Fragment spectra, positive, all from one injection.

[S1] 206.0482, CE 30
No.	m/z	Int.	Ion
1	56.050	931	C3H6N+ (loss of C4H6O4S)
2	72.081	1029	C4H10N+ (loss of C3H2O4S)
3	102.055	2344	C4H8NO2+ (loss of C3H4O2S)
4	105.001	834	C3H5O2S+ (loss of C4H7NO2)
5	114.037	1499	C5H8NS+ (loss of C2H4O4)
6	132.011	1057	C4H6NO2S+ (loss of C3H6O2)
7	160.043	10000	C6H10NO2S+ (loss of CH2O2)
8	161.046	768
9	190.122	2131
10	206.048	948	C7H12NO4S+ (precursor)
Result: C7H12NO4S+; most likely C7H11NO4S as [M+H]+. No structure assigned. Class: Carboxylic acids and derivatives. Estimated probability 0.98. Retention 9.2 min.

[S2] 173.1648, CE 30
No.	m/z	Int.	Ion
1	57.071	246
2	72.081	3359	C4H10N+ (loss of C5H11NO)
3	84.045	553	C4H6NO+ (loss of C5H15N)
4	85.065	522	C5H9O+ (loss of C4H12N2)
5	102.055	356
6	114.092	522	C6H12NO+ (loss of C3H9N)
7	130.050	1903
8	156.138	10000	C9H18NO+ (loss of NH3)
9	157.142	1020
10	173.165	4282	C9H21N2O+ (precursor)
Result: C9H21N2O+; most likely C9H20N2O as [M+H]+. No structure assigned. Class: Carboximidic acids and derivatives. Estimated probability 0.98. Retention 9.2 min.

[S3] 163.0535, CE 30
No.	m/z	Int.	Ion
1	98.060	588	C5H8NO+ (loss of H3NOS)
2	100.022	5078	C4H6NS+ (loss of CH5NO2)
3	117.978	978
4	118.032	704	C4H8NOS+ (loss of CH3NO)
5	118.050	526
6	144.065	768
7	146.027	10000	C5H8NO2S+ (loss of NH3)
8	147.031	547
9	161.038	464
10	163.053	1431	C5H11N2O2S+ (precursor)
Result: Composition C5H11N2O2S+; not identified further. Class: Carboxylic acids and derivatives. Estimated probability 1.00. Retention 9.3 min.
Candidates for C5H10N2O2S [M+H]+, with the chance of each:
2-amino-3-(2-iminoethylsulfanyl)propanoic acid, N=CCSCC(N)C(=O)O 20%
NCC1NC(C(=O)O)CS1 (in silico) 13%
something else 67%

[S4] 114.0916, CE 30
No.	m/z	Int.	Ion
1	55.055	891	C4H7+ (loss of C2H5NO)
2	58.066	895	C3H8N+ (loss of C3H4O)
3	68.050	2213	C4H6N+ (loss of C2H6O)
4	70.066	8105	C4H8N+ (loss of C2H4O)
5	72.081	8809	C4H10N+ (loss of C2H2O)
6	86.006	948
7	87.986	1852
8	96.081	4058	C6H10N+ (loss of H2O)
9	98.097	1116
10	114.092	10000	C6H12NO+ (precursor)
Result: Composition C6H12NO+; not identified further. Estimated probability 1.00. Retention 9.3 min.

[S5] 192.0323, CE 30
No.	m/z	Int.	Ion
1	84.081	3313	C5H10N+ (loss of CO4S)
2	100.022	2981	C4H6NS+ (loss of C2H4O4)
3	102.055	1577	C4H8NO2+ (loss of C2H2O2S)
4	105.001	1973	C3H5O2S+ (loss of C3H5NO2)
5	129.102	4099
6	130.050	7773	C5H8NO3+ (loss of CH2OS)
7	144.011	2261	C5H6NO2S+ (loss of CH4O2)
8	146.027	10000	C5H8NO2S+ (loss of CH2O2)
9	148.060	1635	C5H10NO4+ (loss of CS)
10	192.032	5225	C6H10NO4S+ (precursor)
Result: C6H10NO4S+; most likely C6H9NO4S as [M+H]+. No structure assigned. Class: Carboxylic acids and derivatives. Estimated probability 0.91. Retention 9.4 min.
Candidates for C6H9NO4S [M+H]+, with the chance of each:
thiomorpholine-2,5-dicarboxylic acid, O=C(O)C1CSC(C(=O)O)CN1 34%
2-methyl-1,3-thiazolidine-2,4-dicarboxylic acid, CC1(C(=O)O)NC(C(=O)O)CS1 19%
thiomorpholine-3,5-dicarboxylic acid, O=C(O)C1CSCC(C(=O)O)N1 9%
something else 38%

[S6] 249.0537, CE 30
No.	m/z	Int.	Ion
1	70.066	1306	C4H8N+ (loss of C4H5NO5S)
2	84.081	1276	C5H10N+ (loss of C3H3NO5S)
3	88.040	1697	C3H6NO2+ (loss of C5H7NO3S)
4	100.022	1998	C4H6NS+ (loss of C4H7NO5)
5	132.011	1132	C4H6NO2S+ (loss of C4H7NO3)
6	146.027	9346	C5H8NO2S+ (loss of C3H5NO3)
7	152.991	1425
8	160.043	1702	C6H10NO2S+ (loss of C2H3NO3)
9	162.022	1654	C5H8NO3S+ (loss of C3H5NO2)
10	203.048	10000	C7H11N2O3S+ (loss of CH2O2)
Result: C8H13N2O5S+; most likely C8H12N2O5S as [M+H]+. No structure assigned. Class: Carboxylic acids and derivatives. Estimated probability 0.98. Retention 9.4 min.
Candidates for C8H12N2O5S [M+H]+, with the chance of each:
O=C(O)CNC(=O)C1CSCC(C(=O)O)N1 (in silico) 13%
CC(N)C(=O)C1(C(=O)O)NC(C(=O)O)CS1 7%
CC1(C(=O)O)NC(C(=O)NCC(=O)O)CS1 (in silico) 5%
something else 75%

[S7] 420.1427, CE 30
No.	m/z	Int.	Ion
1	72.081	2207	C4H10N+
2	102.055	428	C4H8NO2+
3	118.086	1305	C5H12NO2+
4	133.061	381
5	146.027	10000	C5H8NO2S+
6	147.031	526
7	148.060	591	C5H10NO4+
8	245.095	4668	C10H17N2O3S+ (loss of C6H9NO5)
9	246.099	522
10	275.069	596	C10H15N2O5S+ (loss of C6H11NO3)
Result: C16H26N3O8S+; most likely C16H25N3O8S as [M+H]+. No structure assigned. Class: Carboxylic acids and derivatives. Estimated probability 0.92. Retention 9.4 min.

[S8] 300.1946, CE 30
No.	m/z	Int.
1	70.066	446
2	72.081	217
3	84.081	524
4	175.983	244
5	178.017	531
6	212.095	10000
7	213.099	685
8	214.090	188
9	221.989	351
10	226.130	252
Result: No confident match or formula. Retention 9.4 min.

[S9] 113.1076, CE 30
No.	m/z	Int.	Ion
1	58.066	1713	C3H8N+ (loss of C3H5N)
2	68.050	4165	C4H6N+ (loss of C2H7N)
3	70.066	10000	C4H8N+ (loss of C2H5N)
4	72.082	4146	C4H10N+ (loss of C2H3N)
5	79.055	1644
6	87.986	2588
7	96.081	7412	C6H10N+ (loss of NH3)
8	111.081	1207
9	111.092	5508
10	113.108	8149	C6H13N2+ (precursor)
Result: Composition C6H13N2+; not identified further. Estimated probability 0.98. Retention 9.4 min.

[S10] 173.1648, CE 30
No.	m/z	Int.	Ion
1	72.082	3425	C4H10N+ (loss of C5H11NO)
2	85.065	556	C5H9O+ (loss of C4H12N2)
3	114.091	624	C6H12NO+ (loss of C3H9N)
4	115.087	842	C5H11N2O+ (loss of C4H10)
5	130.050	663
6	156.138	10000	C9H18NO+ (loss of NH3)
7	157.061	907
8	157.142	975
9	158.081	554
10	173.165	4465	C9H21N2O+ (precursor)
Result: C9H21N2O+; most likely C9H20N2O as [M+H]+. No structure assigned. Class: Carboximidic acids and derivatives. Estimated probability 0.96. Retention 9.4 min.

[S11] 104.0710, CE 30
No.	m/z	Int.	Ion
1	58.066	208
2	68.050	169	C4H6N+ (loss of 2 H2O)
3	69.034	2074	C4H5O+ (loss of H2O + NH3)
4	79.055	486
5	84.045	165
6	86.061	2935	C4H8NO+ (loss of H2O)
7	87.045	10000	C4H7O2+ (loss of NH3)
8	88.048	482
9	102.128	1172
10	104.071	833	C4H10NO2+ (precursor)
Result: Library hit: gamma-Aminobutyric acid; C4H9NO2; [M+H]+; NCCCC(=O)O. The spectrum does not separate it from 3-aminoisobutanoic acid (CC(CN)C(=O)O). (Carboxylic acids and derivatives). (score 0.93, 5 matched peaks). Retention 9.5 min.

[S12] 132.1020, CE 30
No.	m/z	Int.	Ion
1	69.071	547	C5H9+ (loss of CH5NO2)
2	72.081	465	C4H10N+ (loss of C2H4O2)
3	74.024	818	C2H4NO2+ (loss of C4H10)
4	84.045	2026	C4H6NO+ (loss of C2H8O)
5	86.097	10000	C5H12N+ (loss of CH2O2)
6	87.100	575
7	90.055	513	C3H8NO2+ (loss of C3H6)
8	114.092	865	C6H12NO+ (loss of H2O)
9	130.050	516
10	132.102	610	C6H14NO2+ (precursor)
Result: C6H14NO2+; most likely C6H13NO2 as [M+H]+. No structure assigned. Class: Carboxylic acids and derivatives. Estimated probability 0.96. Retention 9.5 min.
Candidates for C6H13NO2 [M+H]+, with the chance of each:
Leucine, CC(C)CC(N)C(=O)O 31%
Isoleucine, CCC(C)C(N)C(=O)O 5%
something else 64%

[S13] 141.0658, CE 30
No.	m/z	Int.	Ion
1	70.066	1389	C4H8N+ (loss of C2HNO2)
2	72.081	1462
3	81.045	1458	C4H5N2+ (loss of C2H4O2)
4	84.045	1284	C4H6NO+ (loss of C2H3NO)
5	98.097	1349
6	101.060	2703	C5H9O2+ (loss of CN2)
7	114.001	1915
8	123.055	10000	C6H7N2O+ (loss of H2O)
9	139.123	6582
10	141.066	3413	C6H9N2O2+ (precursor)
Result: C6H9N2O2+; most likely C6H8N2O2 as [M+H]+. No structure assigned. Estimated probability 0.93. Retention 9.5 min.
Candidates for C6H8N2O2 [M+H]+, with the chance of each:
imidazole propionate, O=C(O)CCc1c[nH]cn1 18%
something else 82%

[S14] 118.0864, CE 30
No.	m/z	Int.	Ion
1	55.055	3418	C4H7+ (loss of CH5NO2)
2	56.050	3130	C3H6N+ (loss of C2H6O2)
3	59.050	815	C3H7O+ (loss of C2H5NO)
4	72.081	1611	C4H10N+ (loss of CH2O2)
5	82.066	333	C5H8N+ (loss of 2 H2O)
6	83.050	1976	C5H7O+ (loss of H2O + NH3)
7	100.076	3521	C5H10NO+ (loss of H2O)
8	101.060	10000	C5H9O2+ (loss of NH3)
9	102.063	583
10	118.086	1290	C5H12NO2+ (precursor)
Result: C5H11NO2, [M+H]+: 5-aminopentanoate or an isomer (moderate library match). NCCCCC(=O)O Alternative with the same formula: 3-Amino-2,2-dimethylpropanoic acid (CC(C)(CN)C(=O)O). Class: Carboxylic acids and derivatives. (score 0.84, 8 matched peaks). Retention 9.5 min.

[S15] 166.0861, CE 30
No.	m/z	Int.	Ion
1	119.049	262
2	120.081	10000	C8H10N+ (loss of CH2O2)
3	121.084	850
4	123.044	791
5	123.092	181
6	125.107	182
7	131.049	349	C9H7O+ (loss of H2O + NH3)
8	147.044	178
9	149.060	253	C9H9O2+ (loss of NH3)
10	166.086	852	C9H12NO2+ (precursor)
Result: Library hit: Phenylalanine; C9H11NO2; [M+H]+; C(=O)(O)C(N)Cc1ccccc1. (Organic acids and derivatives > Carboxylic acids and derivatives). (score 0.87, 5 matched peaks). Retention 9.5 min.

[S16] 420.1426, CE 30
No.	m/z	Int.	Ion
1	72.081	2200	C4H10N+
2	100.022	214
3	100.076	228
4	146.027	10000	C5H8NO2S+
5	147.030	509
6	148.060	870	C5H10NO4+
7	174.022	238
8	245.095	6611	C10H17N2O3S+ (loss of C6H9NO5)
9	246.099	745
10	273.090	472	C11H17N2O4S+ (loss of C5H9NO4)
Result: C16H26N3O8S+; most likely C16H25N3O8S as [M+H]+. No structure assigned. Class: Carboxylic acids and derivatives. Estimated probability 0.94. Retention 9.6 min.

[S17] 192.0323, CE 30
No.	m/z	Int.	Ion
1	88.040	1810	C3H6NO2+ (loss of C3H4O2S)
2	100.022	1378	C4H6NS+ (loss of C2H4O4)
3	105.001	1310	C3H5O2S+ (loss of C3H5NO2)
4	116.071	641
5	127.087	721
6	132.011	1445
7	146.027	10000	C5H8NO2S+ (loss of CH2O2)
8	147.031	579
9	173.092	885
10	192.032	2625	C6H10NO4S+ (precursor)
Result: Level 3: related to the [M+H]+ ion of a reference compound, CC(NC(CS)C(=O)O)C(=O)O, with -H2 (-2.0157 Da). So [M+H]+ of C6H9NO4S. The formula is firmer than the structure. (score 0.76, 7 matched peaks). Retention 9.6 min.

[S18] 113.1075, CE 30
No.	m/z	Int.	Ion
1	58.066	1530	C3H8N+ (loss of C3H5N)
2	68.050	5078	C4H6N+ (loss of C2H7N)
3	69.071	994	C5H9+ (loss of CH4N2)
4	70.066	10000	C4H8N+ (loss of C2H5N)
5	72.081	4275	C4H10N+ (loss of C2H3N)
6	86.006	981
7	87.986	1886
8	96.081	6841	C6H10N+ (loss of NH3)
9	111.092	5156
10	113.108	8794	C6H13N2+ (precursor)
Result: Composition C6H13N2+; not identified further. Estimated probability 0.98. Retention 9.6 min.

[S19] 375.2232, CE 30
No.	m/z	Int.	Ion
1	84.081	2766	C5H10N+
2	86.097	1610	C5H12N+
3	101.060	1161	C5H9O2+
4	118.086	4343	C5H12NO2+
5	129.102	10000	C6H13N2O+
6	171.095	1190
7	198.124	2603	C9H16N3O2+ (loss of C7H15NO4)
8	199.090	1442
9	226.118	2761	C10H16N3O3+ (loss of C6H15NO3)
10	244.129	1943	C10H18N3O4+ (loss of C6H13NO2)
Result: C16H31N4O6+; most likely C16H30N4O6 as [M+H]+. No structure assigned. Estimated probability 0.99. Retention 9.6 min.

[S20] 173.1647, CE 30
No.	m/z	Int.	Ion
1	72.081	3782	C4H10N+ (loss of C5H11NO)
2	85.065	483	C5H9O+ (loss of C4H12N2)
3	100.112	1155	C6H14N+ (loss of C3H7NO)
4	114.092	656	C6H12NO+ (loss of C3H9N)
5	115.087	792	C5H11N2O+ (loss of C4H10)
6	126.066	706
7	156.138	10000	C9H18NO+ (loss of NH3)
8	157.142	1108
9	171.113	1482
10	173.165	4456	C9H21N2O+ (precursor)
Result: C9H21N2O+; most likely C9H20N2O as [M+H]+. No structure assigned. Class: Carboximidic acids and derivatives. Estimated probability 0.95. Retention 9.6 min.

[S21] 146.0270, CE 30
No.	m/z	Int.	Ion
1	58.996	837	C2H3S+ (loss of C3H5NO2)
2	72.082	3787
3	86.990	1206	C3H3OS+ (loss of C2H5NO)
4	87.045	1061	C4H7O2+ (loss of CHNS)
5	100.022	10000	C4H6NS+ (loss of CH2O2)
6	100.112	1230
7	101.017	1025
8	105.001	2489	C3H5O2S+ (loss of C2H3N)
9	129.139	791
10	146.027	6338	C5H8NO2S+ (precursor)
Result: Composition C5H8NO2S+; not identified further. Class: Carboxylic acids and derivatives. Estimated probability 1.00. Retention 9.6 min.
Candidates, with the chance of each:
2-methylidene-1,3-thiazolidine-4-carboxylic acid, C=C1NC(C(=O)O)CS1 as [M+H]+ 16%
N-acetyl-l-cysteine, CC(=O)NC(CS)C(=O)O as [M+H-H2O]+ 5%
3,4-dihydro-2H-1,4-thiazine-3-carboxylic acid, O=C(O)C1CSC=CN1 as [M+H]+ (in silico) 3%
something else 76%

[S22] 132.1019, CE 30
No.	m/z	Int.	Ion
1	72.056	792
2	72.081	500	C4H10N+ (loss of C2H4O2)
3	74.024	616	C2H4NO2+ (loss of C4H10)
4	86.006	500
5	86.097	10000	C5H12N+ (loss of CH2O2)
6	87.100	609
7	88.040	510	C3H6NO2+ (loss of C3H8)
8	90.055	1193	C3H8NO2+ (loss of C3H6)
9	114.066	645
10	115.050	489
Result: C6H14NO2+; most likely C6H13NO2 as [M+H]+. No structure assigned. Class: Carboxylic acids and derivatives. Estimated probability 0.94. Retention 9.7 min.
Candidates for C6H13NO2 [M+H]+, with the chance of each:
2-(propylamino)propanoic acid, CCCNC(C)C(=O)O 9%
Leucine, CC(C)CC(N)C(=O)O 9%
something else 82%

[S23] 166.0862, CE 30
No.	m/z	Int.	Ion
1	119.049	202
2	120.056	184
3	120.081	10000	C8H10N+ (loss of CH2O2)
4	121.084	836
5	123.044	746
6	125.107	231
7	131.049	388	C9H7O+ (loss of H2O + NH3)
8	147.044	180
9	149.060	242	C9H9O2+ (loss of NH3)
10	166.086	898	C9H12NO2+ (precursor)
Result: [M+H]+ of Phenylalanine (C9H11NO2); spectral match. NC(Cc1ccccc1)C(=O)O. (Carboxylic acids and derivatives). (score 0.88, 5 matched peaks). Retention 9.7 min.

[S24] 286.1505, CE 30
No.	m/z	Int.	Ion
1	70.066	1882	C4H8N+
2	84.081	1655	C5H10N+
3	110.072	1299	C5H8N3+ (loss of C6H12N2O4)
4	116.071	1166	C5H10NO2+ (loss of C6H10N4O2)
5	129.102	2159	C6H13N2O+ (loss of C5H7N3O3)
6	156.077	1418	C6H10N3O2+ (loss of C5H10N2O2)
7	227.102	1722	C10H15N2O4+ (loss of CH5N3)
8	251.113	2930	C11H15N4O3+ (loss of H2O + NH3)
9	269.124	1399	C11H17N4O4+ (loss of NH3)
10	286.151	10000	C11H20N5O4+ (precursor)
Result: Tentative composition C11H20N5O4+. Class: Carboxylic acids and derivatives. Estimated probability 0.65. Retention 9.7 min.

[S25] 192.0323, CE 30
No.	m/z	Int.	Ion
1	86.990	629	C3H3OS+ (loss of C3H7NO3)
2	88.040	2418	C3H6NO2+ (loss of C3H4O2S)
3	100.022	1289	C4H6NS+ (loss of C2H4O4)
4	105.001	1090	C3H5O2S+ (loss of C3H5NO2)
5	129.000	263
6	132.011	574	C4H6NO2S+ (loss of C2H4O2)
7	146.027	10000	C5H8NO2S+ (loss of CH2O2)
8	147.030	592
9	175.006	378
10	192.032	1337	C6H10NO4S+ (precursor)
Result: Composition C6H10NO4S+; not identified further. Class: Carboxylic acids and derivatives. Estimated probability 1.00. Retention 9.8 min.

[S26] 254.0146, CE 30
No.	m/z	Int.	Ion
1	55.019	10000	C3H3O+ (loss of C4H9NO4S2)
2	84.081	9341	C5H10N+ (loss of C2H2O5S2)
3	98.024	4094	C4H4NO2+ (loss of C3H8O3S2)
4	124.039	4097	C6H6NO2+ (loss of CH6O3S2)
5	126.055	4612	C6H8NO2+ (loss of CH4O3S2)
6	129.996	5127	C4H4NO2S+ (loss of C3H8O3S)
7	130.086	8784	C6H12NO2+ (loss of CO3S2)
8	165.139	4783
9	185.092	3142
10	236.004	3386	C7H10NO4S2+ (loss of H2O)
Result: C7H12NO5S2+; most likely C7H11NO5S2 as [M+H]+. No structure assigned. Estimated probability 0.91. Retention 9.8 min.

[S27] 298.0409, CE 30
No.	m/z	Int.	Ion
1	70.066	1191	C4H8N+
2	72.081	895	C4H10N+
3	84.081	1687	C5H10N+
4	102.985	1229	C3H3O2S+ (loss of C6H13NO4S)
5	118.962	3906	C3H3OS2+ (loss of C6H13NO5)
6	136.973	5757	C3H5O2S2+ (loss of C6H11NO4)
7	146.027	6460	C5H8NO2S+ (loss of C4H8O4S)
8	173.156	1114
9	192.032	10000	C6H10NO4S+ (loss of C3H6O2S)
10	252.036	862	C8H14NO4S2+ (loss of CH2O2)
Result: C9H16NO6S2+; most likely C9H15NO6S2 as [M+H]+. No structure assigned. Class: Carboxylic acids and derivatives. Estimated probability 0.98. Retention 9.8 min.
Candidates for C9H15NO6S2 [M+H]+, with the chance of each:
CC(NC(CSSCCC(=O)O)C(=O)O)C(=O)O (in silico) 21%
something else 79%

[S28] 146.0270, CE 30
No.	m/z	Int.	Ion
1	58.996	822	C2H3S+ (loss of C3H5NO2)
2	72.081	247
3	86.990	1213	C3H3OS+ (loss of C2H5NO)
4	100.022	10000	C4H6NS+ (loss of CH2O2)
5	100.112	157
6	101.025	469
7	105.001	2607	C3H5O2S+ (loss of C2H3N)
8	106.004	101
9	146.027	6240	C5H8NO2S+ (precursor)
Result: Composition C5H8NO2S+; not identified further. Class: Carboxylic acids and derivatives. May be an in-source fragment. Estimated probability 1.00. Co-elutes with S25, which gives this ion as a fragment: possibly formed in the source. Retention 9.8 min.

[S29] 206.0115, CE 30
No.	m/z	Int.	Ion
1	98.024	649	C4H4NO2+ (loss of C2H4O3S)
2	100.022	945	C4H6NS+ (loss of C2H2O5)
3	114.001	819	C4H4NOS+ (loss of C2H4O4)
4	117.996	1228	C3H4NO2S+ (loss of C3H4O3)
5	141.102	1343
6	144.011	2524	C5H6NO2S+ (loss of CH2O3)
7	160.006	995	C5H6NO3S+ (loss of CH2O2)
8	188.001	10000	C6H6NO4S+ (loss of H2O)
9	189.009	771
10	206.012	5464	C6H8NO5S+ (precursor)
Result: C6H8NO5S+; most likely C6H7NO5S as [M+H]+. No structure assigned. Class: Carboxylic acids and derivatives. Estimated probability 0.84. Retention 9.8 min.
Candidates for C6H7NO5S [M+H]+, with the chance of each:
O=C(O)C1=NC(C(=O)O)CS(=O)C1 (in silico) 20%
something else 80%

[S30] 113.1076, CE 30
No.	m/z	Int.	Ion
1	58.066	1216	C3H8N+ (loss of C3H5N)
2	68.050	3499	C4H6N+ (loss of C2H7N)
3	70.066	10000	C4H8N+ (loss of C2H5N)
4	72.081	3757	C4H10N+ (loss of C2H3N)
5	86.006	992
6	87.986	1733
7	96.081	7349	C6H10N+ (loss of NH3)
8	111.081	908
9	111.092	6392
10	113.108	8857	C6H13N2+ (precursor)
Result: Composition C6H13N2+; not identified further. Estimated probability 0.98. Retention 9.8 min.

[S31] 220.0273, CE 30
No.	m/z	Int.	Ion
1	72.081	1089	C4H10N+ (loss of C3O5S)
2	132.011	682	C4H6NO2S+ (loss of C3H4O3)
3	148.060	1174	C5H10NO4+ (loss of C2OS)
4	156.011	724	C6H6NO2S+ (loss of CH2O2 + H2O)
5	158.081	632
6	174.022	2732	C6H8NO3S+ (loss of CH2O2)
7	184.006	3169	C7H6NO3S+ (loss of 2 H2O)
8	202.017	10000	C7H8NO4S+ (loss of H2O)
9	203.020	867
10	218.177	742
Result: Composition C7H10NO5S+; not identified further. Class: Carboxylic acids and derivatives. Estimated probability 0.98. Retention 9.8 min.
Candidates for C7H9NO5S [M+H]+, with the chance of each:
O=C(O)CC1SCC(C(=O)O)NC1=O (in silico) 9%
O=C(O)C=CC(=O)NC(CS)C(=O)O (in silico) 4%
something else 87%

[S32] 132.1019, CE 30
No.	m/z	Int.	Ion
1	69.071	275
2	71.050	593	C4H7O+ (loss of C2H7NO)
3	72.081	474	C4H10N+ (loss of C2H4O2)
4	84.045	378
5	86.006	860
6	86.097	10000	C5H12N+ (loss of CH2O2)
7	87.100	584
8	114.092	323
9	116.098	269
10	132.102	389	C6H14NO2+ (precursor)
Result: C6H14NO2+; most likely C6H13NO2 as [M+H]+. No structure assigned. Class: Carboxylic acids and derivatives. Estimated probability 0.93. Retention 9.8 min.
Candidates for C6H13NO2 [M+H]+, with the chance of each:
Leucine, CC(C)CC(N)C(=O)O 30%
Isoleucine, CCC(C)C(N)C(=O)O 5%
something else 65%

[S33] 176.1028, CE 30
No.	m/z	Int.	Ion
1	70.066	2257	C4H8N+ (loss of C2H6N2O3)
2	72.082	664
3	84.045	843
4	101.006	808
5	113.071	3372	C5H9N2O+ (loss of CH5NO2)
6	114.055	649	C5H8NO2+ (loss of CH6N2O)
7	115.087	1317	C5H11N2O+ (loss of CH3NO2)
8	116.071	688	C5H10NO2+ (loss of CH4N2O)
9	159.076	10000	C6H11N2O3+ (loss of NH3)
10	160.080	731
Result: Level 3: C6H13N3O3 | [M+H]+ | Citrulline or isomer | NC(=O)NCCCC(N)C(=O)O. (Carboxylic acids and derivatives). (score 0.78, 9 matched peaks). Retention 9.9 min.

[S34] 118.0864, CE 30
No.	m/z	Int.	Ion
1	55.055	3682	C4H7+ (loss of CH5NO2)
2	56.050	3206	C3H6N+ (loss of C2H6O2)
3	59.050	889	C3H7O+ (loss of C2H5NO)
4	72.081	4275	C4H10N+ (loss of CH2O2)
5	82.066	429	C5H8N+ (loss of 2 H2O)
6	83.050	1971	C5H7O+ (loss of H2O + NH3)
7	100.076	3687	C5H10NO+ (loss of H2O)
8	101.060	10000	C5H9O2+ (loss of NH3)
9	102.063	655
10	118.086	1506	C5H12NO2+ (precursor)
Result: Composition C5H12NO2+; not identified further. Class: Fatty Acyls. Estimated probability 1.00. Retention 9.9 min.

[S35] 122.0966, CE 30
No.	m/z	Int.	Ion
1	74.061	606
2	76.022	493
3	76.095	1223
4	81.045	392
5	103.039	1118
6	105.070	10000	C8H9+ (loss of NH3)
7	106.074	984
8	120.066	376
9	120.081	1298
10	122.097	6611	C8H12N+ (precursor)
Result: Composition C8H12N+; not identified further. Estimated probability 1.00. Retention 9.9 min.

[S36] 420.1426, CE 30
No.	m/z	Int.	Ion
1	72.081	2207	C4H10N+
2	100.076	294
3	146.027	10000	C5H8NO2S+
4	147.030	441
5	148.060	875	C5H10NO4+
6	161.074	211
7	174.022	241
8	245.095	6382	C10H17N2O3S+ (loss of C6H9NO5)
9	246.099	751
10	273.090	456	C11H17N2O4S+ (loss of C5H9NO4)
Result: C16H26N3O8S+; most likely C16H25N3O8S as [M+H]+. No structure assigned. Class: Carboxylic acids and derivatives. Estimated probability 0.93. Retention 9.9 min.

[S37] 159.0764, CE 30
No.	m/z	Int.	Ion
1	70.066	9268	C4H8N+ (loss of C2H3NO3)
2	72.081	1583	C4H10N+ (loss of C2HNO3)
3	84.045	2469	C4H6NO+ (loss of C2H5NO2)
4	113.071	10000	C5H9N2O+ (loss of CH2O2)
5	114.001	1611
6	114.055	2059	C5H8NO2+ (loss of CH3NO)
7	115.087	1243	C5H11N2O+ (loss of CO2)
8	141.000	1172
9	143.003	2360
10	159.076	4243	C6H11N2O3+ (precursor)
Result: Tentative composition C6H11N2O3+. Estimated probability 0.61. Retention 9.9 min.

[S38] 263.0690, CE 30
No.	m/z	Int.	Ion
1	70.066	1532	C4H8N+ (loss of C5H7NO5S)
2	84.081	2070	C5H10N+ (loss of C4H5NO5S)
3	89.108	854
4	128.071	1962	C6H10NO2+ (loss of C3H5NO3S)
5	130.086	1147	C6H12NO2+ (loss of C3H3NO3S)
6	132.011	995	C4H6NO2S+ (loss of C5H9NO3)
7	146.027	10000	C5H8NO2S+ (loss of C4H7NO3)
8	173.092	1262	C7H13N2O3+ (loss of C2H2O2S)
9	199.108	859	C9H15N2O3+ (loss of O2S)
10	246.087	1052
Result: C9H15N2O5S+; most likely C9H14N2O5S as [M+H]+. No structure assigned. Class: Carboxylic acids and derivatives. Estimated probability 0.80. Retention 10.0 min.

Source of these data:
Sample origin: Mus musculus gut microbiota
Acquired on: Thermo Q Exactive Orbitrap
Treatment: 13C-cellulose
Time: 24 h
Dose: 4 g/L
Method: HILIC positive mode
Material: culture medium of fecal microbiota
This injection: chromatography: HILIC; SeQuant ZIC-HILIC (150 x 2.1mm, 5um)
Dataset: Analysis of metabolites in gut microbioal culture media and microbial cells
